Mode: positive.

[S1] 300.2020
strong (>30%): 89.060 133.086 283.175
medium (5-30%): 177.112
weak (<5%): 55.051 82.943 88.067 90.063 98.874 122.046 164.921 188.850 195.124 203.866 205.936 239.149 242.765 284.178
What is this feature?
C12H26O7, seen as [M+NH4]+; assigned to Hexaethylene glycol, OCCOCCOCCOCCOCCOCCO. Class: Organooxygen compounds. Estimated probability 0.93. Retention 1.8 min.
Possible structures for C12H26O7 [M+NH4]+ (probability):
  Hexaethylene glycol, OCCOCCOCCOCCOCCOCCO (0.93)
  something else (0.07)
Fragment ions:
  89.060 C4H9O2+ (piece *CCOCCO)
  133.086 C6H13O3+ (piece *CCOCCOCCO)
  283.175 C12H27O7+ (NH3 lost)

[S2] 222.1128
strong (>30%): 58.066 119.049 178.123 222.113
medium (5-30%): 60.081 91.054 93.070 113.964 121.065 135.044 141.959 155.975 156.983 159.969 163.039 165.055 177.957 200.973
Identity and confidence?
Composition C12H16NO3+; not identified further. Estimated probability 1.00. Retention 1.9 min.
Fragment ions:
  58.066 C3H8N+
  60.081 C3H10N+
  91.054 C7H7+
  93.070 C7H9+
  119.049 C8H7O+
  121.065 C8H9O+
  135.044 C8H7O2+ (C4H9NO lost)
  163.039 C9H7O3+ (C3H9N lost)
  165.055 C9H9O3+ (C3H7N lost)
  178.123 C11H16NO+ (CO2 lost)
  222.113 C12H16NO3+ (precursor)

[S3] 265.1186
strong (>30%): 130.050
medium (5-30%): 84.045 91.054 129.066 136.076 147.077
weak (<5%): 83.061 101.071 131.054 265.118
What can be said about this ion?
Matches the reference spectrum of Phenylacetylglutamine. Formula C13H16N2O4, ion [M+H]+, structure NC(=O)CCC(NC(=O)Cc1ccccc1)C(=O)O. Retention 2.0 min.
Fragment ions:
  83.061 C4H7N2+
  84.045 C4H6NO+
  91.054 C7H7+ benzyl/tropylium
  101.071 C4H9N2O+
  129.066 C5H9N2O2+
  130.050 C5H8NO3+ (piece *C(CCC(N)=O)C(=O)O)
  136.076 C8H10NO+ (piece *NC(=O)Cc1ccccc1)
  147.077 C5H11N2O3+ (piece *NC(CCC(N)=O)C(=O)O)
  265.118 C13H17N2O4+ (precursor)

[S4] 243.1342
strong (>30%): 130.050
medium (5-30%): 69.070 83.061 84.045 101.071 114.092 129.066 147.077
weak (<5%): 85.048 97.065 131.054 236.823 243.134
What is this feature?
Ion C11H19N2O4+, likely [M+H]+ of C11H18N2O4; structure open. Class: Carboxylic acids and derivatives. Estimated probability 0.74. Retention 2.1 min.
Fragment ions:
  69.070 C5H9+
  83.061 C4H7N2+
  84.045 C4H6NO+
  101.071 C4H9N2O+
  114.092 C6H12NO+
  129.066 C5H9N2O2+
  130.050 C5H8NO3+
  147.077 C5H11N2O3+ (C6H8O lost)
  243.134 C11H19N2O4+ (precursor)

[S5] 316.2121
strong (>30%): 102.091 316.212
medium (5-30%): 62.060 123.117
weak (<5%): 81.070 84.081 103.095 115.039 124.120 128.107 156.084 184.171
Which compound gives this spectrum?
Ion C16H30NO5+, likely [M+H]+ of C16H29NO5; structure open. Class: Fatty Acyls. Estimated probability 0.90. Retention 2.1 min.
Possible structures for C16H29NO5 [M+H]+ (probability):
  COC(=O)CCC(=O)OCCN1C(C)(C)CC(O)CC1(C)C (0.11)
  CC1(C)CC(OC(=O)CCCC(=O)O)CC(C)(C)N1CCO (in silico) (0.03)
  COC(=O)CCC(=O)OC1CC(C)(C)N(CCO)C(C)(C)C1 (in silico) (0.03)
  something else (0.83)
Fragment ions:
  62.060 C2H8NO+
  81.070 C6H9+
  102.091 C5H12NO+
  123.117 C9H15+
  316.212 C16H30NO5+ (precursor)

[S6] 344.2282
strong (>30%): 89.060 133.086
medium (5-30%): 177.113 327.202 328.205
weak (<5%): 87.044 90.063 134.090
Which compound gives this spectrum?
C14H30O8, seen as [M+NH4]+; assigned to heptaethylene glycol, OCCOCCOCCOCCOCCOCCOCCO. Estimated probability 0.96. Retention 2.2 min.
Possible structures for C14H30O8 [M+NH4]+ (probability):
  heptaethylene glycol, OCCOCCOCCOCCOCCOCCOCCO (0.96)
  something else (0.04)
Fragment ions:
  89.060 C4H9O2+ (piece *CCOCCO)
  133.086 C6H13O3+ (piece *CCOCCOCCO)
  177.113 C8H17O4+ (piece *CCOCCOCCOCCO)
  327.202 C14H31O8+ (NH3 lost)

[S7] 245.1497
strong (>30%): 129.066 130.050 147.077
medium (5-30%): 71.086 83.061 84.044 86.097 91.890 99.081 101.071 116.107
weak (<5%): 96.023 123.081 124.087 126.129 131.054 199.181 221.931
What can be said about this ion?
[M+H]+ of C11H20N2O4; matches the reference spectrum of C(=O)(CCCCC)NC(CCC(N)=O)C(=O)O. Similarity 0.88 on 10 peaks. Retention 2.4 min.
Fragment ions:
  71.086 C5H11+ (piece *CCCCC)
  83.061 C4H7N2+
  84.044 C4H6NO+
  99.081 C6H11O+ (piece *C(=O)CCCCC)
  101.071 C4H9N2O+
  116.107 C6H14NO+ (piece *NC(=O)CCCCC)
  129.066 C5H9N2O2+
  130.050 C5H8NO3+ (piece *C(CCC(N)=O)C(=O)O)
  147.077 C5H11N2O3+ (piece *NC(CCC(N)=O)C(=O)O)

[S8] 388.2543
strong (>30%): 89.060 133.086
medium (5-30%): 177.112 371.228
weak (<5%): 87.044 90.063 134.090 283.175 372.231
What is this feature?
C16H34O9, seen as [M+NH4]+; assigned to Octaethylene glycol, OCCOCCOCCOCCOCCOCCOCCOCCO. Class: Organooxygen compounds. Estimated probability 0.90. Retention 2.4 min.
Possible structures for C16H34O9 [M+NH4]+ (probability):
  Octaethylene glycol, OCCOCCOCCOCCOCCOCCOCCOCCO (0.90)
  something else (0.10)
Fragment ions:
  89.060 C4H9O2+ (piece *CCOCCO)
  133.086 C6H13O3+ (piece *CCOCCOCCO)
  177.112 C8H17O4+ (piece *CCOCCOCCOCCO)
  371.228 C16H35O9+ (NH3 lost)

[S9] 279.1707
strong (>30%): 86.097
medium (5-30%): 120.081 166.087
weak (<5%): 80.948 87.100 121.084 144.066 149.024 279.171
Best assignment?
Ion C15H23N2O3+, likely [M+H]+ of C15H22N2O3; structure open. Class: Carboxylic acids and derivatives. Estimated probability 1.00. Retention 2.6 min.
Possible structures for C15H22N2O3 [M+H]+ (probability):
  H-Leu-Phe-OH, CC(C)CC(N)C(=O)NC(Cc1ccccc1)C(=O)O (0.21)
  H-Ile-Phe, CCC(C)C(N)C(=O)NC(Cc1ccccc1)C(=O)O (0.12)
  something else (0.67)
Fragment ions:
  86.097 C5H12N+
  120.081 C8H10N+
  149.024 C8H5O3+
  166.087 C9H12NO2+
  279.171 C15H23N2O3+ (precursor)

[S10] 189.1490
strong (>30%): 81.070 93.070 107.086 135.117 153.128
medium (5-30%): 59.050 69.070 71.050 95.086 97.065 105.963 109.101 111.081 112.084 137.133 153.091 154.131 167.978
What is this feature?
Ion C10H21O3+, likely [M+H]+ of C10H20O3; structure open. Estimated probability 0.98. Retention 2.6 min.
Possible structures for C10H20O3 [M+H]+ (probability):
  p-Menthane-1,2,8-triol, CC(C)(O)C1CCC(C)(O)C(O)C1 (0.04)
  2,6-Dimethyl-7-octene-2,3,6-triol, C=CC(C)(O)CCC(O)C(C)(C)O (0.04)
  p-menthane-2,8,9-triol, CC1CCC(C(C)(O)CO)CC1O (0.03)
  something else (0.89)
Fragment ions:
  59.050 C3H7O+
  69.070 C5H9+
  71.050 C4H7O+
  81.070 C6H9+
  93.070 C7H9+ (C3H12O3 lost)
  95.086 C7H11+ (C3H10O3 lost)
  97.065 C6H9O+ (C4H12O2 lost)
  107.086 C8H11+ (C2H10O3 lost)
  109.101 C8H13+ (C2H8O3 lost)
  111.081 C7H11O+ (C3H10O2 lost)
  135.117 C10H15+ (3 H2O lost)
  153.128 C10H17O+ (2 H2O lost)

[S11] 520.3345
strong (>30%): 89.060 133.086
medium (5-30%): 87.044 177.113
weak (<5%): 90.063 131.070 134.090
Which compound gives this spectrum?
Level 2: undecaethylene glycol | C22H46O12 | [M+NH4]+ | C(COCCOCCOCCO)OCCOCCOCCOCCOCCOCCOCCO. Compound class: Organooxygen compounds. Retention 2.6 min.
Fragment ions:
  87.044 C4H7O2+
  89.060 C4H9O2+ (piece *CCOCCO)
  131.070 C6H11O3+
  133.086 C6H13O3+ (piece *CCOCCOCCO)
  177.113 C8H17O4+ (piece *CCOCCOCCOCCO)

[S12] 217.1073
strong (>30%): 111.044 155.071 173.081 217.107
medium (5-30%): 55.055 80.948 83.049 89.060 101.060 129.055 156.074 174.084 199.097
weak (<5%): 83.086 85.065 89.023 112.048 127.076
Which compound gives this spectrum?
Composition C10H17O5+; not identified further. Estimated probability 0.99. Retention 2.7 min.
Fragment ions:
  55.055 C4H7+
  83.049 C5H7O+
  89.060 C4H9O2+
  101.060 C5H9O2+
  111.044 C6H7O2+
  127.076 C7H11O2+ (C3H6O3 lost)
  129.055 C6H9O3+ (C4H8O2 lost)
  155.071 C8H11O3+ (C2H6O2 lost)
  173.081 C8H13O4+ (C2H4O lost)
  199.097 C10H15O4+ (H2O lost)
  217.107 C10H17O5+ (precursor)

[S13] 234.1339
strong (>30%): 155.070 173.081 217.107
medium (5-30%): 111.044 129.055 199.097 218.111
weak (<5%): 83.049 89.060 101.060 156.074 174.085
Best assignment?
Composition C10H20NO5+; not identified further. Estimated probability 1.00. Retention 2.7 min.
Fragment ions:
  83.049 C5H7O+
  89.060 C4H9O2+
  111.044 C6H7O2+
  129.055 C6H9O3+
  155.070 C8H11O3+ (C2H9NO2 lost)
  173.081 C8H13O4+ (C2H7NO lost)
  199.097 C10H15O4+ (H2O + NH3 lost)
  217.107 C10H17O5+ (NH3 lost)

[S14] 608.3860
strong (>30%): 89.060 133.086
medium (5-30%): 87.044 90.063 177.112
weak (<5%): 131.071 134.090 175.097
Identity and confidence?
Tentative: HO-PEG13-OH (C26H54O14, [M+NH4]+), OCCOCCOCCOCCOCCOCCOCCOCCOCCOCCOCCOCCOCCO, or a close isomer. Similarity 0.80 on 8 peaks. Retention 2.8 min.
Fragment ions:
  87.044 C4H7O2+
  89.060 C4H9O2+
  133.086 C6H13O3+
  177.112 C8H17O4+

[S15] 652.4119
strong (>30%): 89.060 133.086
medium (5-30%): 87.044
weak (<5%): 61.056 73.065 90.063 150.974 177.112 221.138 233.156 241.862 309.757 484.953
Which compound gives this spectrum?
Tentative: HO-PEG14-OH (C28H58O15, [M+NH4]+), OCCOCCOCCOCCOCCOCCOCCOCCOCCOCCOCCOCCOCCOCCO, or a close isomer. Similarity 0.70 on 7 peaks. Retention 2.8 min.
Fragment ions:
  73.065 C4H9O+
  87.044 C4H7O2+
  89.060 C4H9O2+
  133.086 C6H13O3+
  177.112 C8H17O4+
  221.138 C10H21O5+

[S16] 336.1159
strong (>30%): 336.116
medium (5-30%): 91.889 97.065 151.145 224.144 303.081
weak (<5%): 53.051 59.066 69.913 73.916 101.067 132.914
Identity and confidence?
Unassigned. Retention 3.1 min.

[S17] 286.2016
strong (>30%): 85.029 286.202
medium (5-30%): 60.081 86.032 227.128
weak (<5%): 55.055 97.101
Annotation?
Composition C15H28NO4+; not identified further. Class: Fatty Acyls. Estimated probability 1.00. Retention 3.1 min.
Fragment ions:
  60.081 C3H10N+
  85.029 C4H5O2+
  97.101 C7H13+
  227.128 C12H19O4+ (C3H9N lost)
  286.202 C15H28NO4+ (precursor)

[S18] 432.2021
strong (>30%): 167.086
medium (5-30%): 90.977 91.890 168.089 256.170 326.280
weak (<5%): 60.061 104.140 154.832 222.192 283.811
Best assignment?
Unassigned. Retention 3.2 min.

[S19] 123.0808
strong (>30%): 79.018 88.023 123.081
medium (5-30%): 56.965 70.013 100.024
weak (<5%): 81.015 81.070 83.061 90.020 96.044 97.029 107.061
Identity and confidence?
Composition C8H11O+; not identified further. May be an in-source fragment. Estimated probability 1.00. Retention 3.3 min.
Fragment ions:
  79.018 C5H3O+ (C3H8 lost)
  123.081 C8H11O+ (precursor)

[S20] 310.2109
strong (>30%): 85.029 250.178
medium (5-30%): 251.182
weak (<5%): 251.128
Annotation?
No annotation. Retention 3.3 min.

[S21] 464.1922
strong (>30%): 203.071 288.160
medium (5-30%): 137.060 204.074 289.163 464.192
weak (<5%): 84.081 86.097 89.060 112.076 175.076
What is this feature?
Ion C23H30NO9+, likely [M+H]+ of C23H29NO9; structure open. Estimated probability 0.97. Retention 3.3 min.
Possible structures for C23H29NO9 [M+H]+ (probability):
  COc1cc(C=CC=CC(=O)N2CCCCC2)ccc1OC1OC(C(=O)O)C(O)C(O)C1O (in silico) (0.21)
  COc1ccc(C=CC=CC(=O)N2CCCCC2)cc1OC1OC(C(=O)O)C(O)C(O)C1O (in silico) (0.03)
  something else (0.76)
Fragment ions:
  137.060 C8H9O2+
  203.071 C12H11O3+
  288.160 C17H22NO3+
  464.192 C23H30NO9+ (precursor)

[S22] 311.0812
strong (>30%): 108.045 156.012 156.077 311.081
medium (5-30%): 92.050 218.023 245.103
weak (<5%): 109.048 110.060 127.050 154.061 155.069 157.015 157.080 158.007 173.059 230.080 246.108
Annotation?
Sulfadimethoxine, C12H14N4O4S, [M+H]+, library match (level 2). SMILES COc1cc(NS(=O)(=O)c2ccc(N)cc2)nc(OC)n1 The spectrum does not separate it from Sulfadoxine (COc1ncnc(NS(=O)(=O)c2ccc(N)cc2)c1OC). Belongs to Benzene and substituted derivatives. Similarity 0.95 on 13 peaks. Retention 3.4 min.
Fragment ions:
  92.050 C6H6N+
  108.045 C6H6NO+
  110.060 C6H8NO+
  127.050 C5H7N2O2+
  154.061 C6H8N3O2+
  156.012 C6H6NO2S+
  156.077 C6H10N3O2+
  218.023 C6H8N3O4S+ (C6H7N lost)
  245.103 C12H13N4O2+ (H2O2S lost)
  311.081 C12H15N4O4S+ (precursor)

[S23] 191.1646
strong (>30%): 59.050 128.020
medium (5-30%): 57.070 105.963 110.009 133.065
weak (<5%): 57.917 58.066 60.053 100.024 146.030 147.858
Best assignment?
Ion C10H23O3+, likely [M+H]+ of C10H22O3; structure open. Estimated probability 0.92. Retention 3.6 min.
Possible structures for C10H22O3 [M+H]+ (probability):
  1-(1-butoxypropan-2-yloxy)propan-2-ol, CCCCOCC(C)OCC(C)O (0.27)
  2-(2-butoxypropoxy)propan-1-ol, CCCCOC(C)COC(C)CO (0.05)
  3-(3-butoxypropoxy)propan-1-ol, CCCCOCCCOCCCO (in silico) (0.03)
  1-(2-butoxypropoxy)propan-2-ol, CCCCOC(C)COCC(C)O (0.03)
  something else (0.62)
Fragment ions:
  57.070 C4H9+
  59.050 C3H7O+

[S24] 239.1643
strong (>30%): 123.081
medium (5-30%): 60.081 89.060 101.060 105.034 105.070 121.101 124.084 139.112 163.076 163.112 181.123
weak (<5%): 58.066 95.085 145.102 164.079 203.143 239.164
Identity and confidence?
Ion C14H23O3+, likely [M+H]+ of C14H22O3; structure open. Estimated probability 0.90. Retention 3.7 min.
Possible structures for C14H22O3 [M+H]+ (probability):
  2-[(3S,4R)-4-methyl-2-oxo-3-(3-oxobutyl)cyclohexyl]propanal, CC(=O)CCC1C(=O)C(C(C)C=O)CCC1C (0.11)
  CC(=O)CC=C=C1C(C)(C)CC(O)CC1(C)O (0.03)
  something else (0.86)
Fragment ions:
  95.085 C7H11+
  101.060 C5H9O2+
  105.034 C7H5O+
  105.070 C8H9+
  121.101 C9H13+
  123.081 C8H11O+
  139.112 C9H15O+
  163.112 C11H15O+ (C3H8O2 lost)
  181.123 C11H17O2+ (C3H6O lost)
  203.143 C14H19O+ (2 H2O lost)
  239.164 C14H23O3+ (precursor)

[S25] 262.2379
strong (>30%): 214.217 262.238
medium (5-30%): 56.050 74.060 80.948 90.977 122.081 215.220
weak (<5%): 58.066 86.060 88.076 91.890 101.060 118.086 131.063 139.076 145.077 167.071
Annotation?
Composition C14H32NO3+; not identified further. Class: Organonitrogen compounds. Estimated probability 0.94. Retention 3.8 min.
Possible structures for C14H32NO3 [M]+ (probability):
  CCCCCCCCCC[N+](O)(CCO)CCO (in silico) (0.15)
  something else (0.85)
Fragment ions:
  56.050 C3H6N+
  58.066 C3H8N+
  74.060 C3H8NO+
  86.060 C4H8NO+
  88.076 C4H10NO+
  101.060 C5H9O2+
  118.086 C5H12NO2+
  122.081 C4H12NO3+
  214.217 C13H28NO+ (CH4O2 lost)
  262.238 C14H32NO3+ (precursor)

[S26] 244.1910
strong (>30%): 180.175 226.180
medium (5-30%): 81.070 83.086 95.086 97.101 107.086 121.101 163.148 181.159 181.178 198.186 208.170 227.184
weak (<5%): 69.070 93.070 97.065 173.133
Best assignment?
Ion C13H26NO3+, likely [M+H]+ of C13H25NO3; structure open. Class: Fatty Acyls. Estimated probability 0.98. Retention 3.8 min.
Possible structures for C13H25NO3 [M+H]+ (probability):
  13-amino-13-oxotridecanoic acid, NC(=O)CCCCCCCCCCCC(=O)O (in silico) (0.21)
  something else (0.79)
Fragment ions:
  81.070 C6H9+
  83.086 C6H11+
  93.070 C7H9+
  95.086 C7H11+
  97.065 C6H9O+
  97.101 C7H13+
  107.086 C8H11+
  121.101 C9H13+
  163.148 C12H19+ (CH7NO3 lost)
  173.133 C13H17+ (H9NO3 lost)
  180.175 C12H22N+ (CH2O2 + H2O lost)
  181.159 C12H21O+ (CH5NO2 lost)
  198.186 C12H24NO+ (CH2O2 lost)
  208.170 C13H22NO+ (2 H2O lost)
  226.180 C13H24NO2+ (H2O lost)

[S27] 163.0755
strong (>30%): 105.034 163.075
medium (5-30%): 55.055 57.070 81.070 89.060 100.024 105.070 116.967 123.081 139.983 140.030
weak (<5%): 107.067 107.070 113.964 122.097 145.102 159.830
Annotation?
Composition C10H11O2+; not identified further. Estimated probability 0.98. Retention 3.8 min.
Possible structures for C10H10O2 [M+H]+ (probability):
  Allyl benzoate, C=CCOC(=O)c1ccccc1 (0.30)
  Benzoylacetone, CC(=O)CC(=O)c1ccccc1 (0.04)
  something else (0.66)
Fragment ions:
  55.055 C4H7+
  81.070 C6H9+ (C4H2O2 lost)
  105.034 C7H5O+ (C3H6O lost)
  105.070 C8H9+ (C2H2O2 lost)
  163.075 C10H11O2+ (precursor)

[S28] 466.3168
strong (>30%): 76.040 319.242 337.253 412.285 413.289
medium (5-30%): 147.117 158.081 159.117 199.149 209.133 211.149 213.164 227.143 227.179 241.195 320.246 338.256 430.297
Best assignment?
[M+H]+ of glycocholic acid (C26H43NO6); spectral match. CC(CCC(=O)NCC(=O)O)C1CCC2C3C(O)CC4CC(O)CCC4(C)C3CC(O)C12C. Retention 3.9 min.
Fragment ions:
  76.040 C2H6NO2+
  147.117 C11H15+
  158.081 C7H12NO3+ (piece *C(C)CCC(=O)NCC(=O)O)
  159.117 C12H15+
  199.149 C15H19+
  209.133 C16H17+
  211.149 C16H19+
  213.164 C16H21+
  227.143 C16H19O+
  227.179 C17H23+
  241.195 C18H25+
  319.242 C24H31+
  337.253 C24H33O+
  412.285 C26H38NO3+ (3 H2O lost)
  430.297 C26H40NO4+ (2 H2O lost)

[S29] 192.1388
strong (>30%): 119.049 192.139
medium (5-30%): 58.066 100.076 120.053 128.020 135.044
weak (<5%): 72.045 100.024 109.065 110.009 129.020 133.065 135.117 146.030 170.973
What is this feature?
Composition C12H18NO+; not identified further. Class: Benzene and substituted derivatives. Estimated probability 1.00. Retention 3.9 min.
Fragment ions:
  58.066 C3H8N+
  100.076 C5H10NO+ (C7H8 lost)
  109.065 C7H9O+ (C5H9N lost)
  119.049 C8H7O+ (C4H11N lost)
  133.065 C9H9O+ (C3H9N lost)
  135.117 C10H15+ (C2H3NO lost)
  192.139 C12H18NO+ (precursor)
